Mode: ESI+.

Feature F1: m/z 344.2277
89.0597	100 "C4H9O2+"
133.0859	76
327.2014	37 "C14H31O8+ (NH3 lost)"
115.0561	37
203.1081	22
177.1121	17 "C8H17O4+"
159.0823	13
239.1488	4
283.1752	3
203.0895	3
221.1383	3
What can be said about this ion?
heptaethylene glycol, OCCOCCOCCOCCOCCOCCOCCO; C14H30O8, [M+NH4]+. No standard was run. Retention 43 s.
Chance of each structure for C14H30O8 [M+NH4]+: heptaethylene glycol, OCCOCCOCCOCCOCCOCCOCCO: 0.93; other: 0.07

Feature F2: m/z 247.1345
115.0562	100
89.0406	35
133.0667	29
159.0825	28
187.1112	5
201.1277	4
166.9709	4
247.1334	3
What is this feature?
Not annotated. Retention 48 s.

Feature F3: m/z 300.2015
89.0598	100 "C4H9O2+"
133.0859	63
283.1753	55 "C12H27O7+ (NH3 lost)"
177.1122	18
159.0824	7
115.0561	6
195.1227	4 "C8H19O5+"
239.1490	4
Best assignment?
Hexaethylene glycol, OCCOCCOCCOCCOCCOCCO; C12H26O7, [M+NH4]+. No standard was run. Retention 48 s.
Chance of each structure for C12H26O7 [M+NH4]+: Hexaethylene glycol, OCCOCCOCCOCCOCCOCCO: 0.94; other: 0.06

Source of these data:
Source given for the study: Ocean Environmental Samples
Mass spectrometer: Q Exactive
Sample metadata: method: Q Exactive LC-MS
Study: 220420 PlumesBlooms EnvMetabOrbi
